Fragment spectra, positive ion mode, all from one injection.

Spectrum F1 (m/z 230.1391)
Strong (over 20%): 230.1393 [C11H20NO4+ precursor]	101.0038	98.0971 [C6H12N+]	86.0973 [C5H12N+]	70.0660 [C4H8N+]
Weak (up to 20%): 212.1291 [C11H18NO3+ loss of H2O]	184.1078	175.1198	152.0323	129.1028	128.1075 [C7H14NO+]	115.0875	110.0717	104.0534	84.0815 [C5H10N+]	84.0451 [C4H6NO+]	72.0816 [C4H10N+]	56.0504 [C3H6N+]
Best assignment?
Ion formula C11H20NO4+; adduct and structure open. Confidence 0.99. RT 55 s.

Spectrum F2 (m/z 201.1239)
Strong (over 20%): 201.1239 [C9H17N2O3+ precursor]	173.1289 [C8H17N2O2+ loss of CO]	153.1027 [C8H13N2O+ loss of CH4O2]	86.0972 [C5H12N+]	60.0453 [C2H6NO+]
Weak (up to 20%): 183.1133 [C9H15N2O2+ loss of H2O]	156.1024 [C8H14NO2+ loss of CH3NO]	155.1182 [C8H15N2O+ loss of CH2O2]	141.1027 [C7H13N2O+ loss of C2H4O2]	128.1074 [C7H14NO+ loss of C2H3NO2]	126.0917 [C7H12NO+ loss of C2H5NO2]	114.0920 [C6H12NO+ loss of C3H5NO2]	87.0561 [C3H7N2O+]	70.0296 [C3H4NO+]
Annotation?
Ion formula C9H17N2O3+; adduct and structure open. Likely class: Carboxylic acids and derivatives. May be an in-source fragment. Confidence 1.00. RT 87 s.

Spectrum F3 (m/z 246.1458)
Strong (over 20%): 212.0923	187.1083 [C8H15N2O3+ loss of C2H5NO]	166.0868 [C9H12NO2+ loss of CH8N2O2]	143.1183 [C7H15N2O+]	141.1027 [C7H13N2O+]	132.1024 [C6H14NO2+]	87.0561 [C3H7N2O+]	86.0973 [C5H12N+]
Weak (up to 20%): 229.1190 [C10H17N2O4+ loss of NH3]	200.1405 [C9H18N3O2+ loss of CH2O2]	183.1135 [C9H15N2O2+ loss of CH5NO2]	171.1130	120.0815 [C8H10N+]	110.0243 [C5H4NO2+]	84.0816 [C5H10N+]	75.0562	70.0660 [C4H8N+]	69.0707 [C5H9+]
What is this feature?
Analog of aspartylleucine (CC(C)CC(NC(=O)C(N)CC(=O)O)C(=O)O); mass difference -0.9840, +HN -O. 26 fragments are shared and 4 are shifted. Ion C10H20N3O4+, neutral C10H19N3O4. Suggests O replaced by NH (such as acid to amide). The scaffold is a hypothesis. RT 62 s.

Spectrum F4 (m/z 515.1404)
Strong (over 20%): 417.1624 [C16H25N4O9+ loss of H3PO4]	270.1089 [C11H16N3O5+]	259.0927 [C10H15N2O6+]	252.0986 [C11H14N3O4+]	155.0821 [C7H11N2O2+]	141.0660 [C6H9N2O2+]	127.0871 [C6H11N2O+]	113.0715 [C5H9N2O+]	102.0556 [C4H8NO2+]	84.0452 [C4H6NO+]	70.0660 [C4H8N+]
Weak (up to 20%): 368.0842	241.0817	239.0433 [C6H12N2O6P+]	224.1034 [C10H14N3O3+]	171.0770 [C7H11N2O3+]	148.0608 [C5H10NO4+]	130.0501 [C5H8NO3+]
Which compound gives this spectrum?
C16H28N4O13P+; most likely C16H27N4O13P as [M+H]+. No structure assigned. Likely class: Polypeptides. Confidence 0.98. RT 54 s.

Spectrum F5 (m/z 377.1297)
Strong (over 20%): 245.0772 [C9H13N2O6+]	218.9757 [C4HN3O8+•]	217.0824 [C8H13N2O5+]	133.0612 [C4H9N2O3+]	102.0556 [C4H8NO2+]	87.0561 [C3H7N2O+]	84.0453 [C4H6NO+]
Weak (up to 20%): 298.9414	278.9784	216.9792	200.9657	199.0724 [C8H11N2O4+]	182.0452 [C8H8NO4+]	130.0509 [C5H8NO3+]	129.1026 [C6H13N2O+]	88.0403 [C3H6NO2+]	79.0222	70.0296 [C3H4NO+]
Best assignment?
C13H21N4O9+; most likely C13H20N4O9 as [M+H]+. No structure assigned. Confidence 0.97. RT 44 s.
Structure candidates for C13H20N4O9 [M+H]+, most likely first: Asp-Glu-Asn, NC(=O)CC(NC(=O)C(CCC(=O)O)NC(=O)C(N)CC(=O)O)C(=O)O, p=0.46; Glu-Asp-Asn, NC(=O)CC(NC(=O)C(CC(=O)O)NC(=O)C(N)CCC(=O)O)C(=O)O, p=0.03; something else, p=0.51

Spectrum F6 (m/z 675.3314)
Strong (over 20%): 241.1301	112.0877 [C5H10N3+]	86.0974 [C5H12N+]	70.0660 [C4H8N+]
Weak (up to 20%): 585.8447	584.1655	286.1512	269.1252 [C11H17N4O4+]	259.0909	258.1580	227.1037 [C10H15N2O4+]	226.1198 [C10H16N3O3+]	215.1391 [C10H19N2O3+]	199.1086 [C9H15N2O3+]	140.0823 [C6H10N3O+]	102.0556 [C4H8NO2+]	84.0449 [C4H6NO+]	60.0566
Best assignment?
C27H47N8O12+; most likely C27H46N8O12 as [M+H]+. No structure assigned. Likely class: Polypeptides. Confidence 0.97. RT 70 s.

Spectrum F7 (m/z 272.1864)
Strong (over 20%): 272.1863 [C14H26NO4+ precursor]	123.1173 [C9H15+]	58.0661 [C3H8N+]
Weak (up to 20%): 140.1437 [C9H18N+]	115.0397 [C5H7O3+]	84.0816 [C5H10N+]	81.0708 [C6H9+]
Which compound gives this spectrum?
C14H26NO4+; most likely C14H25NO4 as [M+H]+. No structure assigned. Likely class: Fatty Acyls. Confidence 0.98. RT 161 s.
Structure candidates for C14H25NO4 [M+H]+, most likely first: COC(=O)CCC(=O)OC1CC(C)(C)NC(C)(C)C1, p=0.25; CC1(C)CC(OC(=O)CCCC(=O)O)CC(C)(C)N1, p=0.23; CC(CC(=O)OC1CC(C)(C)NC(C)(C)C1)C(=O)O, p=0.04; something else, p=0.48

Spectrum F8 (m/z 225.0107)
Strong (over 20%): 165.0072 [C5H6KN2O2+ loss of C2H4S]	146.9965 [C5H4KN2O+ loss of C2H6OS]	137.0122 [C4H6KN2O+ loss of C3H4OS]
Weak (up to 20%): 225.0107 [C7H10KN2O2S+ precursor]	183.0179	119.0017 [C4H4KN2+]
Best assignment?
Ion formula probably C7H10KN2O2S+. Confidence 0.85. RT 39 s.

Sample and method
Organism: Bifidobacterium longum
Instrument: Q Exactive
Treatment: no chemical mixture (control)
Strain: ATCC 15697
Extract: methanol-water 1:1
Time: 0 h
Method: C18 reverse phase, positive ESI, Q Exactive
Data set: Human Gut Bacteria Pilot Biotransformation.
